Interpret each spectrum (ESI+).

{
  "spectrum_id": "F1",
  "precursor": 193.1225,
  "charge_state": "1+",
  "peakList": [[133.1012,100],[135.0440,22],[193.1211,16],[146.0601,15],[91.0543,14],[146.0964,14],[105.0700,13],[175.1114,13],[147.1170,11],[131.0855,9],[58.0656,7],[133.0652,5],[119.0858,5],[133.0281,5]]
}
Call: Peaks explained: 135.0440 C8H7O2+, 133.1012 C10H13+. Composition C12H17O2+; not identified further. Elutes at 2.0 min.
Chance of each structure for C12H16O2 [M+H]+: CC(=O)OC1CC2CC1C1CC=CC21 (0.21); C=C(C)C1C=CC2(C)OC(=O)CC2C1 (0.06); other (0.73)

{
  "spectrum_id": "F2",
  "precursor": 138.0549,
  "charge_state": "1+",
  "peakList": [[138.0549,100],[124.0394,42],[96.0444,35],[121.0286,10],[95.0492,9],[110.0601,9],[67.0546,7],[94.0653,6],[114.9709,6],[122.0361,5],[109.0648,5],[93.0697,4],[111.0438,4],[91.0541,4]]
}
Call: Composition C7H8NO2+; not identified further. Elutes at 1.5 min.

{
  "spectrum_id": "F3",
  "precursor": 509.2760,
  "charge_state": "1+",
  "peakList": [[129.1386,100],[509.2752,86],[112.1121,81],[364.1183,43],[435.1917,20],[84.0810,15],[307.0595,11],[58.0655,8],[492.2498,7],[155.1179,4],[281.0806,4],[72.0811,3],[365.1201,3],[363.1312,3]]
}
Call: Ion C28H37N4O5+, likely [M+H]+ of C28H36N4O5; structure open. Elutes at 1.6 min.

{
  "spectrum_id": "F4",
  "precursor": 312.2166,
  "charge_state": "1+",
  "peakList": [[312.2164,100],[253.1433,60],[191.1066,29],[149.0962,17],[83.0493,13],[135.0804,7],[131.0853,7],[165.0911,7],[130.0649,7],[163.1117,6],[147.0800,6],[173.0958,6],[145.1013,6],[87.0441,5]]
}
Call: Ion C17H30NO4+, likely [M]+ of C17H30NO4; structure open. Elutes at 2.1 min.
Chance of each structure for C17H30NO4 [M]+: C[N+](C)(C)CCOC(=O)CC1CCC(=O)C1CC=CCCO (in silico) (0.11); other (0.89)

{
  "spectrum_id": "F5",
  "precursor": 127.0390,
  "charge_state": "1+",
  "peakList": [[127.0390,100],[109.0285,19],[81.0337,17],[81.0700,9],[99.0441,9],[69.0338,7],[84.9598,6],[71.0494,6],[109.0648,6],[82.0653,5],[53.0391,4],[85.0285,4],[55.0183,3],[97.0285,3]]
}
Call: Composition C6H7O3+; not identified further. Elutes at 2.1 min.

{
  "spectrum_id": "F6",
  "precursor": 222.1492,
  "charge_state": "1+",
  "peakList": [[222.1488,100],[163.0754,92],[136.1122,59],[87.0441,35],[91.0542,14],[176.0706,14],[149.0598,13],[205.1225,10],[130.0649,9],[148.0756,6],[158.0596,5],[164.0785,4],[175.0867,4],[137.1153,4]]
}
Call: Composition C13H20NO2+; not identified further. Elutes at 2.0 min.

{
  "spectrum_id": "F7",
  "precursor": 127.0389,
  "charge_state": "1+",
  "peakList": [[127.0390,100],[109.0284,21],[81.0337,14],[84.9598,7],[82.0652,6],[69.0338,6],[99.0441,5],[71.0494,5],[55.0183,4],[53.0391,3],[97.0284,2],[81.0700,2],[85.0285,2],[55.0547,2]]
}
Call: Composition C6H7O3+; not identified further. Elutes at 1.6 min.

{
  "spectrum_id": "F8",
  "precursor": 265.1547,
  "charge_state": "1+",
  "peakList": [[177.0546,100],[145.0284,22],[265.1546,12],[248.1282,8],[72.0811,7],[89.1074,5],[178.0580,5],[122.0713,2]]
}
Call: Feruloylputrescine, C14H20N2O3, [M+H]+, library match (level 2). SMILES c1cc(C=CC(=O)NCCCCN)cc(OC)c1O. Elutes at 1.9 min.

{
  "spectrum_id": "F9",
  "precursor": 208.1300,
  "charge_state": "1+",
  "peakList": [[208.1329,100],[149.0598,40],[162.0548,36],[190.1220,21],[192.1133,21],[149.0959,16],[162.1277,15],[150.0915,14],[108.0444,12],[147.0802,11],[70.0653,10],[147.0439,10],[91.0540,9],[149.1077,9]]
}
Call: Composition C12H18NO2+; not identified further. Elutes at 2.1 min.

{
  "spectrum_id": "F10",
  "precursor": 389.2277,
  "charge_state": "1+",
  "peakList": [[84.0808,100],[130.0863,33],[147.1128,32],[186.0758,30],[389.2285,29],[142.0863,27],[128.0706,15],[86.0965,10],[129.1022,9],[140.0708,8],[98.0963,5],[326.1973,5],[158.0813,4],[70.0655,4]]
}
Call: Ion C18H33N2O7+, likely [M+H]+ of C18H32N2O7; structure open. Elutes at 1.7 min.

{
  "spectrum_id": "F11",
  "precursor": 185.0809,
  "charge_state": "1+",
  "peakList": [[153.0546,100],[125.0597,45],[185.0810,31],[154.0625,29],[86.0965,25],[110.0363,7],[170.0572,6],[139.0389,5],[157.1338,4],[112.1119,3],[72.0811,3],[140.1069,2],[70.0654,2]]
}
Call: Neutral formula C9H12O4 ([M+H]+); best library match 3,4,5-Trimethoxyphenol, SMILES COc1cc(O)cc(OC)c1OC. Regioisomers cannot be ruled out by MS2. Elutes at 2.0 min.

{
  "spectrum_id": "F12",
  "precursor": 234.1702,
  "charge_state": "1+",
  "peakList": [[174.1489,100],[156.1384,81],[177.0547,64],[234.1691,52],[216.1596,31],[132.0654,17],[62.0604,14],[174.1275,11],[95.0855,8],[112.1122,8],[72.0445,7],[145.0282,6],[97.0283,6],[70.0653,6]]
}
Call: Ion C11H24NO4+, likely [M+H]+ of C11H23NO4; structure open. Elutes at 1.9 min.
Chance of each structure for C11H23NO4 [M+H]+: CCCCCC(O)C(CC(=O)O)NCCO (in silico) (0.10); other (0.90)

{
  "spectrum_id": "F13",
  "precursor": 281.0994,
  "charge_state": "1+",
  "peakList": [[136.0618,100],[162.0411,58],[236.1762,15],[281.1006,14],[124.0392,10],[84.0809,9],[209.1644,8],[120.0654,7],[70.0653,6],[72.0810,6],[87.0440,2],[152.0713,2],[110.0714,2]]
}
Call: Ion C10H13N6O4+, likely [M+H]+ of C10H12N6O4; structure open. Elutes at 2.0 min.
Chance of each structure for C10H12N6O4 [M+H]+: 3-hydroxy-2-(7H-purin-6-ylcarbamoylamino)butanoic acid, CC(O)C(NC(=O)Nc1ncnc2nc[nH]c12)C(=O)O (0.44); other (0.56)

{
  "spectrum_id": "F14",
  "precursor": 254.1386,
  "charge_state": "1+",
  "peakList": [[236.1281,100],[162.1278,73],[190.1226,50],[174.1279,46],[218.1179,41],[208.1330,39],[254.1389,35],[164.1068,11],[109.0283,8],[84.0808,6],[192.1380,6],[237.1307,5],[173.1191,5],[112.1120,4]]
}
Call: Ion C13H20NO4+, likely [M+H]+ of C13H19NO4; structure open. Elutes at 2.0 min.

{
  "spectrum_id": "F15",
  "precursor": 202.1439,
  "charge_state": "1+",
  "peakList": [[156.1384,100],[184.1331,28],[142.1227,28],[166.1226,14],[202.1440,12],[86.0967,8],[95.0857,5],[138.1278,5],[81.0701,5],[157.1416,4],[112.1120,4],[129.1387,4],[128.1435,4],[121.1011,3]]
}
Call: Composition C10H20NO3+; not identified further. Elutes at 1.8 min.

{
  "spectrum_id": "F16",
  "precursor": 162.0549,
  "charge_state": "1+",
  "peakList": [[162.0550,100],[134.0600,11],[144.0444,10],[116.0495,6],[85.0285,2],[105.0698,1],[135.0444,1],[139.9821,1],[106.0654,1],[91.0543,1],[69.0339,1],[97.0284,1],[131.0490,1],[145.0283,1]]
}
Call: Composition C9H8NO2+; not identified further. Elutes at 1.6 min.

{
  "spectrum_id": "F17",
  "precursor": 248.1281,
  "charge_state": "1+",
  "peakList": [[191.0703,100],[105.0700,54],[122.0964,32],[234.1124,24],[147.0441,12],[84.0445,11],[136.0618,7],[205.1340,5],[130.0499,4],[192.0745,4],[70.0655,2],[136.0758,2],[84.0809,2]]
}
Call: Composition C14H18NO3+; not identified further. Elutes at 2.0 min.

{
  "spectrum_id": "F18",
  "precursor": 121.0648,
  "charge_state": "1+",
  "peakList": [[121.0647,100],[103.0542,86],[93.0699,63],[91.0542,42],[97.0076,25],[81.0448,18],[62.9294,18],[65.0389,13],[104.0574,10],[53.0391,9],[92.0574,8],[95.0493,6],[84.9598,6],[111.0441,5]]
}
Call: Composition C8H9O+; not identified further. Elutes at 1.7 min.

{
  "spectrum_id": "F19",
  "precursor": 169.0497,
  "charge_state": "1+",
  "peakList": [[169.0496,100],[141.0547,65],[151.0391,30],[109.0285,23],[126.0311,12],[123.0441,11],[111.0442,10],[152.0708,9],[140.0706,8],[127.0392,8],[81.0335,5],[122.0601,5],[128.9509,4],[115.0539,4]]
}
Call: Ion C8H9O4+, likely [M+H]+ of C8H8O4; structure open. Elutes at 1.8 min.
Chance of each structure for C8H8O4 [M+H]+: 2,6-Dimethoxyquinone, COC1=CC(=O)C=C(OC)C1=O (0.30); 2,5-Dimethoxy-1,4-benzoquinone, COC1=CC(=O)C(OC)=CC1=O (0.17); 4,5-dimethoxycyclohexa-3,5-diene-1,2-dione, COC1=CC(=O)C(=O)C=C1OC (0.09); 3,5-dimethoxycyclohexa-3,5-diene-1,2-dione, COC1=CC(=O)C(=O)C(OC)=C1 (0.05); other (0.39)

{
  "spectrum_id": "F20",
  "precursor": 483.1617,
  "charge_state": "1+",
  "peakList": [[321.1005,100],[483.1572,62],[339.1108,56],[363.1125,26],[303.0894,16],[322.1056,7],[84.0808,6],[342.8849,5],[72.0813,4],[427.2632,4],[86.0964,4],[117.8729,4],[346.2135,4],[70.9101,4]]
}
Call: No confident match or formula. Elutes at 1.6 min.

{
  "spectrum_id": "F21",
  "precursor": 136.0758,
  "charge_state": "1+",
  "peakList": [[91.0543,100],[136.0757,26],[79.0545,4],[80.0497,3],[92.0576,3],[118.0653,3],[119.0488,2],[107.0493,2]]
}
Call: Composition C8H10NO+; not identified further. Elutes at 1.6 min.

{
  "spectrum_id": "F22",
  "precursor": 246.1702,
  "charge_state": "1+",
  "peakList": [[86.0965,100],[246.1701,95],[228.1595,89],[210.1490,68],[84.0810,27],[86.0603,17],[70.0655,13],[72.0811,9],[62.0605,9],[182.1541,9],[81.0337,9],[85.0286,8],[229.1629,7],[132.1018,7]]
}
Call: Composition C12H24NO4+; not identified further. Elutes at 2.1 min.

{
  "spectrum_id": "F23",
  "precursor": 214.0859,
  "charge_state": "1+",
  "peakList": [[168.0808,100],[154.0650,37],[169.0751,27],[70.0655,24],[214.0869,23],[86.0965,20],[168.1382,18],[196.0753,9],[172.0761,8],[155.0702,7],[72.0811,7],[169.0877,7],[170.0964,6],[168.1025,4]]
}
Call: Composition C13H12NO2+; not identified further. Elutes at 1.9 min.

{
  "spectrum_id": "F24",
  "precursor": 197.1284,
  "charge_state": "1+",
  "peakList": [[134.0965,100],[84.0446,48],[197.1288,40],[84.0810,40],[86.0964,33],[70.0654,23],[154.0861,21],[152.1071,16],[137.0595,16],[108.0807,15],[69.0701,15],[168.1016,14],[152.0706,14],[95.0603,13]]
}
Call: Composition C10H17N2O2+; not identified further. Elutes at 1.9 min.

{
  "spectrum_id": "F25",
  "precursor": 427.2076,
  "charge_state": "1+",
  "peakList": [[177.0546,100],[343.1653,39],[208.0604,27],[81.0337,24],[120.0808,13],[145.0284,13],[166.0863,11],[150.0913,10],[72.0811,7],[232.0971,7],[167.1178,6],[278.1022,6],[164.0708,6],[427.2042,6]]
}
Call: Ion C20H31N2O8+, likely [M+H]+ of C20H30N2O8; structure open. Elutes at 1.9 min.
Chance of each structure for C20H30N2O8 [M+H]+: COc1cc(C=CC(=O)NCCCCNCC(=O)C(O)C(O)C(O)CO)ccc1O (in silico) (0.18); other (0.82)

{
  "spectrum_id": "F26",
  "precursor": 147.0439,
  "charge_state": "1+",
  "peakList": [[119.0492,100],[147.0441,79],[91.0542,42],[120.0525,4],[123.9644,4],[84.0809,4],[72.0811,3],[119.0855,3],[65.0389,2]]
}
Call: Composition C9H7O2+; not identified further. Elutes at 1.6 min.

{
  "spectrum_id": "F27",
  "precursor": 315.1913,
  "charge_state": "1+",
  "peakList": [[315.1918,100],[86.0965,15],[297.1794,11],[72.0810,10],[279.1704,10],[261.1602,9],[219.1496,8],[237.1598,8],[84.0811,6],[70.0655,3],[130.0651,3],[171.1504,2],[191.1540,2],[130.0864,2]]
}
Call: Fragment formulas: 86.0965 C5H12N+, 72.0810 C4H10N+. Composition C15H27N2O5+; not identified further. Elutes at 1.9 min.

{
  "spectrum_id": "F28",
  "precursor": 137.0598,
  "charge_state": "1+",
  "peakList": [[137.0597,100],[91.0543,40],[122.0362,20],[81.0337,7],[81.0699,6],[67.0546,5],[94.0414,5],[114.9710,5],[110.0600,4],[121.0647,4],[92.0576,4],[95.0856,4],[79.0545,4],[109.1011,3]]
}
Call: Composition C8H9O2+; not identified further. Possibly formed in the source. Elutes at 1.8 min.

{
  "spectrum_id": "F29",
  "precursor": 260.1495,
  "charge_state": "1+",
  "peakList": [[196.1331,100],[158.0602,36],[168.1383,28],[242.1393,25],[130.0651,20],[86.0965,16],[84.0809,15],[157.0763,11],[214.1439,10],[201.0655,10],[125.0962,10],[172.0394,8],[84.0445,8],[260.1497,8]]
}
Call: Ion C12H22NO5+, likely [M+H]+ of C12H21NO5; structure open. Elutes at 2.1 min.

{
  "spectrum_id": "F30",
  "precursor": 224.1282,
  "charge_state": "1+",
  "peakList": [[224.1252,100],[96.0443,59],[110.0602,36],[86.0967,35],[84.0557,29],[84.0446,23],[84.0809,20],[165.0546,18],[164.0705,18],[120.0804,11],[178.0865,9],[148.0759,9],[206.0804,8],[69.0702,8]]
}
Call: Unknown. Elutes at 1.9 min.

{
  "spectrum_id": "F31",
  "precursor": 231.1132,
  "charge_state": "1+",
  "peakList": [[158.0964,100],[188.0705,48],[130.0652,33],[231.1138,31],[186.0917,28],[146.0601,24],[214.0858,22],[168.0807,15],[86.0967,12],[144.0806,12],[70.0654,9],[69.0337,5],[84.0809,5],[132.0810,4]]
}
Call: C13H14N2O2, [M+H]+: Tetrahydroharman-3-carboxylic acid or an isomer (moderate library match). CC1NC(C(=O)O)Cc2c1[nH]c1ccccc21. Elutes at 1.9 min.

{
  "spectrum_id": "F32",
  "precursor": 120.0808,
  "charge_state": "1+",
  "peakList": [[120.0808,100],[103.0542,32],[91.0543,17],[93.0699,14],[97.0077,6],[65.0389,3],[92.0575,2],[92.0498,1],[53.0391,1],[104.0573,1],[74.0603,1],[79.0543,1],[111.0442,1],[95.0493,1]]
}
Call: Composition C8H10N+; not identified further. Elutes at 1.7 min.

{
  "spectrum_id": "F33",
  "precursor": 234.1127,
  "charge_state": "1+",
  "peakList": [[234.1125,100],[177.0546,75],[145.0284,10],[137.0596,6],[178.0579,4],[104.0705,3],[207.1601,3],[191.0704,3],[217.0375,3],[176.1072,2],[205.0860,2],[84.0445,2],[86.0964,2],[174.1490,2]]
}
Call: Composition C13H16NO3+; not identified further. Elutes at 1.8 min.

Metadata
Source given for the study: C57BL/6N
Instrument: Q Exactive
Study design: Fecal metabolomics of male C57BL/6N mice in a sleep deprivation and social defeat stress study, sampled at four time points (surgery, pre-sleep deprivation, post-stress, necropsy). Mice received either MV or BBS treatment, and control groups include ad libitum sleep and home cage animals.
Extract: methanol-water (1:1)
Method: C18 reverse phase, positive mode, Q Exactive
Material: control food
Time: post stress
Latitude and longitude as deposited: 42.06 N, 87.67 W
Title: ONR Primary - Stool
